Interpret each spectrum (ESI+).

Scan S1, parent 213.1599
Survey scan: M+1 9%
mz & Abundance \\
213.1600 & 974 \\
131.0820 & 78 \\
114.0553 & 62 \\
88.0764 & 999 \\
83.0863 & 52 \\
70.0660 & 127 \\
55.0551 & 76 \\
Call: Composition C11H21N2O2+; not identified further. Estimated probability 1.00. Retention 197 s.
Fragment ions: 55.0551 C4H7+; 70.0660 C4H8N+; 83.0863 C6H11+; 88.0764 C4H10NO+; 114.0553 C5H8NO2+; 131.0820 C5H11N2O2+; 213.1600 C11H21N2O2+ (precursor)

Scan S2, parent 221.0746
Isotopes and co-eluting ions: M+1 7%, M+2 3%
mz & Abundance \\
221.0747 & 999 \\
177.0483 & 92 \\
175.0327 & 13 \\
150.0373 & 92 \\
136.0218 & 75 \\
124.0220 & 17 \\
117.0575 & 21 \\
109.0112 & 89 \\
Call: C11H12N2OS, seen as [M+H]+. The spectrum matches 2-(4-Morpholinyl)benzothiazole, c1ccc2sc(N3CCOCC3)nc2c1 (MSI level 2). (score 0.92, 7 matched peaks). Retention 202 s.
Fragment ions: 109.0112 C6H5S+; 117.0575 C8H7N+•; 124.0220 C6H6NS+; 136.0218 C7H6NS+ (piece *c1nc2ccccc2s1); 150.0373 C8H8NS+; 175.0327 C9H7N2S+; 177.0483 C9H9N2S+; 221.0747 C11H13N2OS+ (precursor)

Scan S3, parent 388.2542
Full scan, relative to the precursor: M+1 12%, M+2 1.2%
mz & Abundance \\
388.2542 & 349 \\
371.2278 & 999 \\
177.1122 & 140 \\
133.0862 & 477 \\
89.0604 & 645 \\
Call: [M+NH4]+ of C16H34O9: Octaethylene glycol, OCCOCCOCCOCCOCCOCCOCCOCCO. Estimated probability 0.92. Retention 204 s.
Structure candidates for C16H34O9 [M+NH4]+, most likely first: Octaethylene glycol, OCCOCCOCCOCCOCCOCCOCCOCCO, p=92%; not listed, p=8%
Fragment ions: 89.0604 C4H9O2+ (piece *CCOCCO); 133.0862 C6H13O3+ (piece *CCOCCOCCO); 177.1122 C8H17O4+ (piece *CCOCCOCCOCCO); 371.2278 C16H35O9+; 388.2542 C16H38NO9+ (precursor)

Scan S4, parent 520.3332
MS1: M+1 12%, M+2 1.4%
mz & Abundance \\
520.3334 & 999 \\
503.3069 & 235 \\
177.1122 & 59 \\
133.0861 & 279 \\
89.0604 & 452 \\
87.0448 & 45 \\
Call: Neutral formula C22H46O12 ([M+NH4]+); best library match undecaethylene glycol, SMILES OCCOCCOCCOCCOCCOCCOCCOCCOCCOCCOCCO. Retention 206 s.
Fragment ions: 87.0448 C4H7O2+; 89.0604 C4H9O2+ (piece *CCOCCO); 133.0861 C6H13O3+ (piece *CCOCCOCCO); 177.1122 C8H17O4+ (piece *CCOCCOCCOCCO); 503.3069 C22H47O12+; 520.3334 C22H50NO12+ (precursor)

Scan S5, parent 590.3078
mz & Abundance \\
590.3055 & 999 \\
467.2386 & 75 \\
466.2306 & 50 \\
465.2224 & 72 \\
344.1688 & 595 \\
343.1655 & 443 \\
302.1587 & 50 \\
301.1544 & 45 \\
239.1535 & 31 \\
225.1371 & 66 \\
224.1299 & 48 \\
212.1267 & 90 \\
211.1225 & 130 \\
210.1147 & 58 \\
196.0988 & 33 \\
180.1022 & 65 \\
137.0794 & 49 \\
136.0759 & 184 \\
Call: No annotation. Retention 208 s.

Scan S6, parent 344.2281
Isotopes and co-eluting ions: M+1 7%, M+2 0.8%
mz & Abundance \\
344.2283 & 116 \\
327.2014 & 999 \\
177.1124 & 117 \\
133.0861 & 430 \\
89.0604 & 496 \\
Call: [M+NH4]+ of C14H30O8: heptaethylene glycol, OCCOCCOCCOCCOCCOCCOCCO. Estimated probability 0.94. Retention 210 s.
Structure candidates for C14H30O8 [M+NH4]+, most likely first: heptaethylene glycol, OCCOCCOCCOCCOCCOCCOCCO, p=94%; not listed, p=6%
Fragment ions: 89.0604 C4H9O2+ (piece *CCOCCO); 133.0861 C6H13O3+ (piece *CCOCCOCCO); 177.1124 C8H17O4+ (piece *CCOCCOCCOCCO); 327.2014 C14H31O8+; 344.2283 C14H34NO8+ (precursor)

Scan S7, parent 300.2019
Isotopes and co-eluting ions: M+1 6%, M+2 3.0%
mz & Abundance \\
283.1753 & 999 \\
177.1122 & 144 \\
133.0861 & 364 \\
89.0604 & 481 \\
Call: [M+NH4]+ of C12H26O7: Hexaethylene glycol, OCCOCCOCCOCCOCCOCCO. Estimated probability 0.93. Retention 212 s.
Structure candidates for C12H26O7 [M+NH4]+, most likely first: Hexaethylene glycol, OCCOCCOCCOCCOCCOCCO, p=93%; not listed, p=7%
Fragment ions: 89.0604 C4H9O2+ (piece *CCOCCO); 133.0861 C6H13O3+ (piece *CCOCCOCCO); 283.1753 C12H27O7+

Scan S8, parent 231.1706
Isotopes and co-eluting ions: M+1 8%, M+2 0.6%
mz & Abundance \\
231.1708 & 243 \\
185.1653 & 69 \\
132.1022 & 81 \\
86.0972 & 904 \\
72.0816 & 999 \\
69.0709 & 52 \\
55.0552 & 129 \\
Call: Neutral formula C11H22N2O3 ([M+H]+); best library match ValylIsoleucine, SMILES CCC(C)C(NC(=O)C(N)C(C)C)C(=O)O. No standard was run, so an isomer is possible. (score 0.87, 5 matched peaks). Retention 217 s.
Fragment ions: 55.0552 C4H7+; 72.0816 C4H10N+; 86.0972 C5H12N+; 132.1022 C6H14NO2+; 185.1653 C10H21N2O+; 231.1708 C11H23N2O3+ (precursor)

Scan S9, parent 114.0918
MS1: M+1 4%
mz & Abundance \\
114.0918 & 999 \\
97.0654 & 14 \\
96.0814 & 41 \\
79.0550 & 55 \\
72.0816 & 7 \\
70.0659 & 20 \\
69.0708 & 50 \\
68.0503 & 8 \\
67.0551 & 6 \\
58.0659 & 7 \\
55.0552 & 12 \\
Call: Composition C6H12NO+; not identified further. Estimated probability 1.00. Retention 221 s.
Fragment ions: 55.0552 C4H7+; 58.0659 C3H8N+; 67.0551 C5H7+; 68.0503 C4H6N+; 69.0708 C5H9+; 70.0659 C4H8N+; 72.0816 C4H10N+; 79.0550 C6H7+; 96.0814 C6H10N+; 97.0654 C6H9O+; 114.0918 C6H12NO+ (precursor)

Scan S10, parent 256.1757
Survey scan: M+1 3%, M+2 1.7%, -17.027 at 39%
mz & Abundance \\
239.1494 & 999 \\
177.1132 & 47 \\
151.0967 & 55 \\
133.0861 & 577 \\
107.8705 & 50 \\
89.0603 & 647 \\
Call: [M+NH4]+ of C10H22O6: pentaethylene glycol, OCCOCCOCCOCCOCCO. Likely class: Organooxygen compounds. Estimated probability 0.90. Retention 225 s.
Structure candidates for C10H22O6 [M+NH4]+, most likely first: pentaethylene glycol, OCCOCCOCCOCCOCCO, p=90%; not listed, p=10%
Fragment ions: 89.0603 C4H9O2+ (piece *CCOCCO); 133.0861 C6H13O3+ (piece *CCOCCOCCO); 151.0967 C6H15O4+ (piece *OCCOCCOCCO); 177.1132 C8H17O4+ (piece *CCOCCOCCOCCO); 239.1494 C10H23O6+

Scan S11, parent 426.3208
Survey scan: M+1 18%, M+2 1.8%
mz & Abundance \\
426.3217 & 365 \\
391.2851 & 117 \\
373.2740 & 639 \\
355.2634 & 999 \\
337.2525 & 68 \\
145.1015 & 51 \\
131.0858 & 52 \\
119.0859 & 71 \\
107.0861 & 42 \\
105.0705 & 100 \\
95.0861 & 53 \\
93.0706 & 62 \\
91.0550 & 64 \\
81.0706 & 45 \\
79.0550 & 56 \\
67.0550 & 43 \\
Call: [M+NH4]+, C24H40O5, CC(CCC(=O)O)C1CCC2C3C(O)CC4CC(O)CCC4(C)C3CC(O)C12C, cholic acid [level 2]. Retention 246 s.
Fragment ions: 67.0550 C5H7+; 79.0550 C6H7+; 81.0706 C6H9+; 91.0550 C7H7+; 93.0706 C7H9+; 95.0861 C7H11+; 105.0705 C8H9+; 107.0861 C8H11+; 119.0859 C9H11+; 131.0858 C10H11+; 145.1015 C11H13+; 337.2525 C24H33O+; 355.2634 C24H35O2+; 373.2740 C24H37O3+; 426.3217 C24H44NO5+ (precursor)

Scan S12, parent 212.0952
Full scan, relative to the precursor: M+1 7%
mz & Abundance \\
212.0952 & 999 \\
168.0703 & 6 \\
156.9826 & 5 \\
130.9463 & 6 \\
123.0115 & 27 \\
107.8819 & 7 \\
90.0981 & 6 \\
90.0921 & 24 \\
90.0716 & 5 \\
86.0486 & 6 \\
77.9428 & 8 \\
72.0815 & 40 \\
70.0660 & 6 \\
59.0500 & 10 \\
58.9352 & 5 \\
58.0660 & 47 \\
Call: Composition C7H18NO4S+; not identified further. Estimated probability 1.00. Retention 257 s.
Structure candidates for C7H17NO4S [M+H]+, most likely first: C[N+](C)(CCO)CCCS(=O)(=O)[O-], p=30%; not listed, p=70%
Fragment ions: 58.0660 C3H8N+; 59.0500 C3H7O+; 70.0660 C4H8N+; 72.0815 C4H10N+; 90.0921 C4H12NO+; 123.0115 C3H7O3S+; 168.0703 C5H14NO3S+; 212.0952 C7H18NO4S+ (precursor)

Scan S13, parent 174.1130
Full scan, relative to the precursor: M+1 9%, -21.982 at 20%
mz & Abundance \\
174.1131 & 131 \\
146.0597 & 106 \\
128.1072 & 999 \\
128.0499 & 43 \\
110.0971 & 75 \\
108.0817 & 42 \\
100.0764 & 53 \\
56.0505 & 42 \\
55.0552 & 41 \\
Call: C8H16NO3+; most likely C8H15NO3 as [M+H]+. No structure assigned. Likely class: Carboxylic acids and derivatives. Estimated probability 0.95. Retention 269 s.
Structure candidates for C8H15NO3 [M+H]+, most likely first: 3-methyl-2-(2-oxopropylamino)butanoic acid, CC(=O)CNC(C(=O)O)C(C)C, p=44%; 2,6,6-trimethylmorpholine-3-carboxylic acid, CC1OC(C)(C)CNC1C(=O)O, p=7%; CC(C=O)NC(C(=O)O)C(C)C, p=5%; not listed, p=44%
Fragment ions: 55.0552 C4H7+; 56.0505 C3H6N+; 100.0764 C5H10NO+; 108.0817 C7H10N+; 110.0971 C7H12N+; 128.1072 C7H14NO+; 174.1131 C8H16NO3+ (precursor)

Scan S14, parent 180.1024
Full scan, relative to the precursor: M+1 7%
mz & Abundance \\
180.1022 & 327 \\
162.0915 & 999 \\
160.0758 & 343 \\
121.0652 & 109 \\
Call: Composition C10H14NO2+; not identified further. Estimated probability 0.93. Retention 274 s.
Fragment ions: 121.0652 C8H9O+; 162.0915 C10H12NO+; 180.1022 C10H14NO2+ (precursor)

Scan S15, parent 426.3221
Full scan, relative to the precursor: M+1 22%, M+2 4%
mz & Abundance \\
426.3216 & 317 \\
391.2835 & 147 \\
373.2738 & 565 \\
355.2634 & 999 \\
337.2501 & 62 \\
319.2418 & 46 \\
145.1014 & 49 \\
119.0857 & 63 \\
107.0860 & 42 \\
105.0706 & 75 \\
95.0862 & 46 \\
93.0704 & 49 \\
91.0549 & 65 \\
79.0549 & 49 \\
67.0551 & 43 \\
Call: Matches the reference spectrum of cholic acid. Formula C24H40O5, ion [M+NH4]+, structure CC(CCC(=O)O)C1CCC2C3C(O)CC4CC(O)CCC4(C)C3CC(O)C12C. Retention 278 s.
Fragment ions: 67.0551 C5H7+; 79.0549 C6H7+; 91.0549 C7H7+; 93.0704 C7H9+; 95.0862 C7H11+; 105.0706 C8H9+; 107.0860 C8H11+; 119.0857 C9H11+; 145.1014 C11H13+; 355.2634 C24H35O2+; 373.2738 C24H37O3+; 426.3216 C24H44NO5+ (precursor)

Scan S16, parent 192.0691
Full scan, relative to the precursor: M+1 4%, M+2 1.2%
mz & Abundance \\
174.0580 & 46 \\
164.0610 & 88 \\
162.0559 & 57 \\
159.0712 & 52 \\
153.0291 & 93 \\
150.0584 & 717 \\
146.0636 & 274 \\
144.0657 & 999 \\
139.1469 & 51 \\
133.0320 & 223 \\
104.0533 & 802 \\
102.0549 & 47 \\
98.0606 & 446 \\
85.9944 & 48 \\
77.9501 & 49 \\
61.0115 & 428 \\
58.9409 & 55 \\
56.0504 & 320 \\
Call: Level 2: N-acetyl-dl-methionine | C7H13NO3S | [M+H]+ | CSCCC(NC(C)=O)C(=O)O Could also be CCCC(=O)NC(CS)C(=O)O. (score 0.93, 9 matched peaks). Retention 280 s.
Fragment ions: 56.0504 C3H6N+; 61.0115 C2H5S+; 98.0606 C5H8NO+; 102.0549 C4H8NO2+; 104.0533 C4H10NS+; 133.0320 C5H9O2S+; 144.0657 C6H10NO3+; 146.0636 C6H12NOS+; 150.0584 C5H12NO2S+

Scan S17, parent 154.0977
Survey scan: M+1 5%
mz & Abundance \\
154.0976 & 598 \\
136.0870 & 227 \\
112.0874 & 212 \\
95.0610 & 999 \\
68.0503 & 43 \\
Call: [M+H]+ of N-Acetylhistamine (C7H11N3O); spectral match. CC(O)=NCCc1cnc[nH]1. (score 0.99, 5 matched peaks). Retention 283 s.
Fragment ions: 68.0503 C4H6N+; 95.0610 C5H7N2+ (piece *CCc1cnc[nH]1); 112.0874 C5H10N3+; 136.0870 C7H10N3+; 154.0976 C7H12N3O+ (precursor)

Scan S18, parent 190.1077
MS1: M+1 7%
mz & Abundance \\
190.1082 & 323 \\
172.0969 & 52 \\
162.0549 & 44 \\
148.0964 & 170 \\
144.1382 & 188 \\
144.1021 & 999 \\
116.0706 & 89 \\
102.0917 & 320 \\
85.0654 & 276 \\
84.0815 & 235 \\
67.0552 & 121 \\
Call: Composition C8H16NO4+; not identified further. Estimated probability 1.00. Retention 330 s.
Fragment ions: 67.0552 C5H7+; 84.0815 C5H10N+; 85.0654 C5H9O+; 102.0917 C5H12NO+; 116.0706 C5H10NO2+; 144.1021 C7H14NO2+; 148.0964 C6H14NO3+; 172.0969 C8H14NO3+; 190.1082 C8H16NO4+ (precursor)

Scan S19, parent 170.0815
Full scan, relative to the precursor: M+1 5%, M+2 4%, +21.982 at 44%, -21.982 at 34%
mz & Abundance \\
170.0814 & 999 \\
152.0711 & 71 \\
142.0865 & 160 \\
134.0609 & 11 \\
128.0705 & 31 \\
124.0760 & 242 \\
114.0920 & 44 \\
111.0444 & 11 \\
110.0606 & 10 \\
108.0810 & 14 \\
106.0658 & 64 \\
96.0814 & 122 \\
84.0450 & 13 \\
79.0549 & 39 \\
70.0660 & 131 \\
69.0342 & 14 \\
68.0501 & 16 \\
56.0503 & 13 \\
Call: Composition C8H12NO3+; not identified further. Estimated probability 1.00. Retention 336 s.
Structure candidates for C8H11NO3 [M+H]+, most likely first: CC1OC(=O)C2CCCN2C1=O, p=13%; not listed, p=87%
Fragment ions: 56.0503 C3H6N+; 68.0501 C4H6N+; 69.0342 C4H5O+; 70.0660 C4H8N+; 79.0549 C6H7+; 84.0450 C4H6NO+; 96.0814 C6H10N+; 106.0658 C7H8N+; 108.0810 C7H10N+; 110.0606 C6H8NO+; 111.0444 C6H7O2+; 114.0920 C6H12NO+; 124.0760 C7H10NO+; 128.0705 C6H10NO2+; 134.0609 C8H8NO+; 142.0865 C7H12NO2+; 152.0711 C8H10NO2+; 170.0814 C8H12NO3+ (precursor)

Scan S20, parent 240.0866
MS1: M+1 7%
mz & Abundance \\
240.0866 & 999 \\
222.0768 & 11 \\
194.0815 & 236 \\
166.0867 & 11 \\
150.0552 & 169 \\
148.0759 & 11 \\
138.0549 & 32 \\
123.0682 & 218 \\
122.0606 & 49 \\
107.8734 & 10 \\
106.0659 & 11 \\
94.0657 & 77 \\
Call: C11H14NO5+; most likely C11H13NO5 as [M+H]+. No structure assigned. Estimated probability 0.82. Retention 336 s.
Fragment ions: 94.0657 C6H8N+; 106.0659 C7H8N+; 122.0606 C7H8NO+; 123.0682 C7H9NO+•; 138.0549 C7H8NO2+; 148.0759 C9H10NO+; 150.0552 C8H8NO2+; 166.0867 C9H12NO2+; 194.0815 C10H12NO3+; 222.0768 C11H12NO4+; 240.0866 C11H14NO5+ (precursor)

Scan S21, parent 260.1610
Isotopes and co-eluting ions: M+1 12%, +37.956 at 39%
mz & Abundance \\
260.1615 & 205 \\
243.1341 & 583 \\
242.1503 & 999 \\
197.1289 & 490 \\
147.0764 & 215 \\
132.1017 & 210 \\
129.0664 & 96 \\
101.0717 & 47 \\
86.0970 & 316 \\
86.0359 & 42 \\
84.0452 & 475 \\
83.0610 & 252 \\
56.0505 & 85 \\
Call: C11H22N3O4+; most likely C11H21N3O4 as [M+H]+. No structure assigned. Estimated probability 0.96. Retention 383 s.
Structure candidates for C11H21N3O4 [M+H]+, most likely first: Gln-Ile, CCC(C)C(NC(=O)C(N)CCC(N)=O)C(=O)O, p=10%; Gln-Leu, CC(C)CC(NC(=O)C(N)CCC(N)=O)C(=O)O, p=6%; not listed, p=84%
Fragment ions: 56.0505 C3H6N+; 83.0610 C4H7N2+; 84.0452 C4H6NO+; 86.0970 C5H12N+; 101.0717 C4H9N2O+; 129.0664 C5H9N2O2+; 132.1017 C6H14NO2+; 147.0764 C5H11N2O3+; 197.1289 C10H17N2O2+; 242.1503 C11H20N3O3+; 243.1341 C11H19N2O4+; 260.1615 C11H22N3O4+ (precursor)

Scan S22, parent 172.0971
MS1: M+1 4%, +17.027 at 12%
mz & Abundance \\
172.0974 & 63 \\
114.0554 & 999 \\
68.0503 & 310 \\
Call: C8H14NO3+; most likely C8H13NO3 as [M+H]+. No structure assigned. Estimated probability 1.00. Retention 426 s.
Structure candidates for C8H13NO3 [M+H]+, most likely first: CC(=O)CC1CCC(C(=O)O)N1 (in silico), p=15%; not listed, p=85%
Fragment ions: 68.0503 C4H6N+; 114.0554 C5H8NO2+; 172.0974 C8H14NO3+ (precursor)

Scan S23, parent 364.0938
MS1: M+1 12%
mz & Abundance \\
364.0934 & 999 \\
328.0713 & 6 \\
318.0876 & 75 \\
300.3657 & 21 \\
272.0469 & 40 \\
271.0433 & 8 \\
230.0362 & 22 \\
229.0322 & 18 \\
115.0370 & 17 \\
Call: No confident match or formula. Retention 428 s.

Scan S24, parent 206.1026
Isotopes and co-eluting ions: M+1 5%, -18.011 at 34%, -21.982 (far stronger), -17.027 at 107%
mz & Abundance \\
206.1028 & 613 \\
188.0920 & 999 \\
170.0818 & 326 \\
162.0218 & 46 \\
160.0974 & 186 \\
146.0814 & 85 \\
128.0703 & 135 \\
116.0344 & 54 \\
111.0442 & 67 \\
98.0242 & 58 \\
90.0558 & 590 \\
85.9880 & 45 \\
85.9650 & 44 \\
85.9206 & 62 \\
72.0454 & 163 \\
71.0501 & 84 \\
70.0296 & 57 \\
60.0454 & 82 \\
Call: C8H16NO5+; most likely C8H15NO5 as [M+H]+. No structure assigned. Likely class: Carboxylic acids and derivatives. Estimated probability 0.96. Retention 434 s.
Structure candidates for C8H15NO5 [M+H]+, most likely first: 3-[(2,3-dihydroxy-3-methylbutanoyl)amino]propanoic acid, CC(C)(O)C(O)C(=O)NCCC(=O)O, p=12%; 3-[(2,4-dihydroxy-3-methylbutanoyl)amino]propanoic acid, CC(CO)C(O)C(=O)NCCC(=O)O, p=5%; not listed, p=83%
Fragment ions: 60.0454 C2H6NO+; 70.0296 C3H4NO+; 71.0501 C4H7O+; 72.0454 C3H6NO+; 85.9880 C2NO3+; 90.0558 C3H8NO2+; 98.0242 C4H4NO2+; 111.0442 C6H7O2+; 116.0344 C4H6NO3+; 128.0703 C6H10NO2+; 146.0814 C6H12NO3+; 160.0974 C7H14NO3+; 170.0818 C8H12NO3+; 188.0920 C8H14NO4+; 206.1028 C8H16NO5+ (precursor)

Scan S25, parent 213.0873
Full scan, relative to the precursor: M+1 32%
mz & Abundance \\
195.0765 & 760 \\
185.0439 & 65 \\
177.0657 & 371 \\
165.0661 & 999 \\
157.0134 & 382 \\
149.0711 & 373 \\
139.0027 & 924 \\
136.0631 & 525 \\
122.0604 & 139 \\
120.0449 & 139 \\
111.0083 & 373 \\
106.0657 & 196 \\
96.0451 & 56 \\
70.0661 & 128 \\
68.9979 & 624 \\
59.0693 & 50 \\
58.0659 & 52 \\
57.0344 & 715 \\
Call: Not annotated. Retention 444 s.

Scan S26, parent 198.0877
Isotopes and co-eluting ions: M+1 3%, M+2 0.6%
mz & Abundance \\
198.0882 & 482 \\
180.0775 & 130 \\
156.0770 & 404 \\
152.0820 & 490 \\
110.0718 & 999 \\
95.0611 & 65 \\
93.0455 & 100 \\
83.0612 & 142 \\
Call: [M+H]+, C8H11N3O3, C(Cc1cnc[nH]1)(NC(C)=O)C(=O)O, N-Acetylhistidine [level 2]. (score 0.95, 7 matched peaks). Retention 458 s.
Fragment ions: 83.0612 C4H7N2+ (piece *Cc1cnc[nH]1); 93.0455 C5H5N2+; 95.0611 C5H7N2+; 110.0718 C5H8N3+ histidine immonium; 152.0820 C7H10N3O+; 156.0770 C6H10N3O2+; 180.0775 C8H10N3O2+; 198.0882 C8H12N3O3+ (precursor)

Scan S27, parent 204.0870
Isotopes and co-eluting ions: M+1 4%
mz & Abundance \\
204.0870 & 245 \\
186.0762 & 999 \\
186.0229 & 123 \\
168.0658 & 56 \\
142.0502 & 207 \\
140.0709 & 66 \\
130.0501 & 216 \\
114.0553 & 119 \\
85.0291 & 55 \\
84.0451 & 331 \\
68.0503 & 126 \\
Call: Composition C8H14NO5+; not identified further. Estimated probability 1.00. Retention 467 s.
Fragment ions: 68.0503 C4H6N+; 84.0451 C4H6NO+; 85.0291 C4H5O2+; 114.0553 C5H8NO2+; 130.0501 C5H8NO3+; 140.0709 C7H10NO2+; 142.0502 C6H8NO3+; 168.0658 C8H10NO3+; 186.0762 C8H12NO4+; 204.0870 C8H14NO5+ (precursor)

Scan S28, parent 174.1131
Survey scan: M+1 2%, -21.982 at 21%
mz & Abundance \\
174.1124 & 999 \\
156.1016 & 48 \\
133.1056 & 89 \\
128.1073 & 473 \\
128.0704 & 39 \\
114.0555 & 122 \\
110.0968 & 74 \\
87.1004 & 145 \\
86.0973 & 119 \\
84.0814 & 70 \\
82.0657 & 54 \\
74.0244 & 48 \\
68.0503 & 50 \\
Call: C8H16NO3+; most likely C8H15NO3 as [M+H]+. No structure assigned. Estimated probability 0.95. Retention 479 s.
Structure candidates for C8H15NO3 [M+H]+, most likely first: CCC1CC(O)CC(C(=O)O)N1 (in silico), p=5%; CC(O)CC1CCC(C(=O)O)N1 (in silico), p=5%; not listed, p=90%
Fragment ions: 68.0503 C4H6N+; 74.0244 C2H4NO2+; 82.0657 C5H8N+; 84.0814 C5H10N+; 86.0973 C5H12N+; 110.0968 C7H12N+; 114.0555 C5H8NO2+; 128.0704 C6H10NO2+; 128.1073 C7H14NO+; 156.1016 C8H14NO2+; 174.1124 C8H16NO3+ (precursor)

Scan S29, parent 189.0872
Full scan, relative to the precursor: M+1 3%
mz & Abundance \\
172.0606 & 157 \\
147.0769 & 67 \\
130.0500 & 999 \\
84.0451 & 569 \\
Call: [M+H]+, C7H12N2O4, CC(=O)NC(CCC(N)=O)C(=O)O, Aceglutamide [level 2]. Retention 480 s.
Fragment ions: 84.0451 C4H6NO+; 130.0500 C5H8NO3+; 147.0769 C5H11N2O3+; 172.0606 C7H10NO4+

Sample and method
Species: Homo sapiens
Mass spectrometer: Thermo Q Exactive HF hybrid Orbitrap
Preparation in this study: Stool polar metabolite extraction at 10 mg/mL; HILIC (SeQuant ZIC-pHILIC) LC-MS/MS on Thermo Q Exactive HF with data-dependent acquisition.
Clinical group: not peanut allergic (tolerant)
Material: feces
Time: infancy
Run details: allergic infant: Tolerant infant; chromatography: HILIC; SeQuant ZIC-pHILIC (150 x 2.1 mm,5um)
Study: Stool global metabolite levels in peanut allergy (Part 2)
